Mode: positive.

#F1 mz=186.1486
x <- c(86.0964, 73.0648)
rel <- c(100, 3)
Ion formula C10H20NO2+; adduct and structure open. Estimated probability 1.00.
Peaks: 86.0964 C5H12N+

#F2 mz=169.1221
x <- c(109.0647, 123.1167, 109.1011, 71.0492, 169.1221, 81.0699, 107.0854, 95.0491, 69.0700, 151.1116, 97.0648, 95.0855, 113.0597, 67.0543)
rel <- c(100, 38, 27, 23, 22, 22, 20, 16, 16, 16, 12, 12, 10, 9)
Likely formula C10H16O2 ([M+H]+, ion C10H17O2+). Estimated probability 0.90.
Peaks: 67.0543 C5H7+ | 69.0700 C5H9+ | 71.0492 C4H7O+ | 81.0699 C6H9+ | 95.0491 C6H7O+ | 95.0855 C7H11+ | 97.0648 C6H9O+ | 107.0854 C8H11+ | 109.0647 C7H9O+ | 109.1011 C8H13+ | 113.0597 C6H9O2+ | 123.1167 C9H15+ | 151.1116 C10H15O+ | 169.1221 C10H17O2+ (precursor)
Structure candidates for C10H16O2 [M+H]+, most likely first: 0.10 diosphenol, CC1=C(O)C(=O)C(C(C)C)CC1 | 0.05 Geranic acid, CC(C)=CCCC(C)=CC(=O)O | 0.04 Massoia lactone, CCCCCC1CC=CC(=O)O1 | 0.81 something else

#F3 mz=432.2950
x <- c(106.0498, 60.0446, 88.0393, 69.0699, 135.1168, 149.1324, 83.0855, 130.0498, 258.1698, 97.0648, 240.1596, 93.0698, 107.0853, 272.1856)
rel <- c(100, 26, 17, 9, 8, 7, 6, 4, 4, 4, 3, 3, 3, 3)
Likely formula C22H41NO7 ([M+H]+, ion C22H42NO7+). Estimated probability 0.97.
Peaks: 60.0446 C2H6NO+ | 69.0699 C5H9+ | 83.0855 C6H11+ | 88.0393 C3H6NO2+ | 106.0498 C3H8NO3+ | 130.0498 C5H8NO3+ | 135.1168 C10H15+ | 149.1324 C11H17+

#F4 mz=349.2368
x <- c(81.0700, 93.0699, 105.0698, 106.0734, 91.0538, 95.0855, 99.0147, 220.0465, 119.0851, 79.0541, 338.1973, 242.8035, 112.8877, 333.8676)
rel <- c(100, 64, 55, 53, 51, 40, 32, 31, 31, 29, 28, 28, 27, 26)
Ion formula C21H33O4+; adduct and structure open. Estimated probability 0.97.
Peaks: 79.0541 C6H7+ | 81.0700 C6H9+ | 91.0538 C7H7+ | 93.0699 C7H9+ | 95.0855 C7H11+ | 105.0698 C8H9+ | 119.0851 C9H11+

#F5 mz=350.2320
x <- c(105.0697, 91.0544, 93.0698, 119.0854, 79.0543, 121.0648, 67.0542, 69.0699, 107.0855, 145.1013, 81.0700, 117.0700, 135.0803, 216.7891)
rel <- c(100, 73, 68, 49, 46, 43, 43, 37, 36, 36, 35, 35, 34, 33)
Likely formula C20H28O4 ([M+NH4]+, ion C20H32NO4+). Estimated probability 0.96.
Peaks: 67.0542 C5H7+ | 69.0699 C5H9+ | 79.0543 C6H7+ | 81.0700 C6H9+ | 91.0544 C7H7+ | 93.0698 C7H9+ | 105.0697 C8H9+ | 107.0855 C8H11+ | 117.0700 C9H9+ | 119.0854 C9H11+ | 121.0648 C8H9O+ | 135.0803 C9H11O+ | 145.1013 C11H13+

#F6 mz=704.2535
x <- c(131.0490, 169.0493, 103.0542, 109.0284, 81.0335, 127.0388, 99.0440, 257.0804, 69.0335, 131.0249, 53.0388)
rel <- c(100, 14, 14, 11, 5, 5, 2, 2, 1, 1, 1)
Likely formula C34H38O15 ([M+NH4]+, ion C34H42NO15+). Estimated probability 0.99.
Peaks: 81.0335 C5H5O+ | 103.0542 C8H7+ | 109.0284 C6H5O2+ | 127.0388 C6H7O3+ | 131.0490 C9H7O+ | 169.0493 C8H9O4+
Structure candidates for C34H38O15 [M+NH4]+, most likely first: 0.25 CC(=O)OCC1OC(OC2(COC(C)=O)OC(COC(=O)C=Cc3ccccc3)C(O)C2OC(=O)C=Cc2ccccc2)C(O)C(O)C1O | 0.03 CC(=O)OCC1=CC(OC(C)=O)C2C=COC(OC3OC(COC(=O)C=Cc4ccccc4)C(OC(C)=O)C(OC(C)=O)C3OC(C)=O)C12 | 0.72 something else

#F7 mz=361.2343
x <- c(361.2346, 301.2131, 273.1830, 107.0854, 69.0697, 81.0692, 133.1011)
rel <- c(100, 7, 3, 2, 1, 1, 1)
Likely formula C20H34O4 ([M+Na]+, ion C20H34NaO4+). Estimated probability 0.97.
Peaks: 69.0697 C5H9+ | 81.0692 C6H9+ | 107.0854 C8H11+ | 133.1011 C10H13+ | 273.1830 C16H26NaO2+ | 301.2131 C18H30NaO2+ | 361.2346 C20H34NaO4+ (precursor)
Structure candidates for C20H34O4 [M+Na]+, most likely first: 0.11 CC(=O)OC(C)(C)CCCC(C)CC=CC(C)=CC(=O)OC(C)C | 0.04 CCCCC1C(=O)C2C(CO)CC(COC(C)=O)C2C1CCCC | 0.03 CC(=O)OC(C)CCC=C(C)CCC=C(C)CCC1OC1(C)CO | 0.82 something else

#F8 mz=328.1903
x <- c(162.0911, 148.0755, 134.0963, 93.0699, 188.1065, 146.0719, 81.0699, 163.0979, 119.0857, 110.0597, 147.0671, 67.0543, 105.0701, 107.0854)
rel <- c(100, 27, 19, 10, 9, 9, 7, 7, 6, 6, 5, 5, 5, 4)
Ion formula C20H26NO3+; adduct and structure open. Estimated probability 0.99.
Peaks: 67.0543 C5H7+ | 81.0699 C6H9+ | 93.0699 C7H9+ | 105.0701 C8H9+ | 107.0854 C8H11+ | 110.0597 C6H8NO+ | 119.0857 C9H11+ | 134.0963 C9H12N+ | 148.0755 C9H10NO+ | 162.0911 C10H12NO+ | 188.1065 C12H14NO+

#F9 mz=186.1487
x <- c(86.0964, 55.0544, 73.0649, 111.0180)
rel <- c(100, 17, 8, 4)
Ion formula C10H20NO2+; adduct and structure open. Estimated probability 1.00.
Peaks: 55.0544 C4H7+ | 73.0649 C4H9O+ | 86.0964 C5H12N+

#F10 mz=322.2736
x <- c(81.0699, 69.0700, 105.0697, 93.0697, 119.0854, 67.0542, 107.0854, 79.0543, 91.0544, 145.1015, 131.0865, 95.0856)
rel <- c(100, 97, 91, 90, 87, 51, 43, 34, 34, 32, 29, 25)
Ion formula C20H36NO2+; adduct and structure open. Estimated probability 1.00.
Peaks: 67.0542 C5H7+ | 69.0700 C5H9+ | 79.0543 C6H7+ | 81.0699 C6H9+ | 91.0544 C7H7+ | 93.0697 C7H9+ | 95.0856 C7H11+ | 105.0697 C8H9+ | 107.0854 C8H11+ | 119.0854 C9H11+ | 145.1015 C11H13+

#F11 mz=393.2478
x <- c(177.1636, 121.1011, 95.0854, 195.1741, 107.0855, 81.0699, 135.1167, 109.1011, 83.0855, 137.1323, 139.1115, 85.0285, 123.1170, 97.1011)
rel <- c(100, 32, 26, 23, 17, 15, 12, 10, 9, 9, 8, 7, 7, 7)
Likely formula C19H36O8 ([M+H]+, ion C19H37O8+). Class: Prenol lipids. Estimated probability 0.98.
Peaks: 81.0699 C6H9+ | 83.0855 C6H11+ | 85.0285 C4H5O2+ | 95.0854 C7H11+ | 97.1011 C7H13+ | 107.0855 C8H11+ | 109.1011 C8H13+ | 121.1011 C9H13+ | 123.1170 C9H15+ | 135.1167 C10H15+ | 137.1323 C10H17+ | 139.1115 C9H15O+ | 177.1636 C13H21+ | 195.1741 C13H23O+
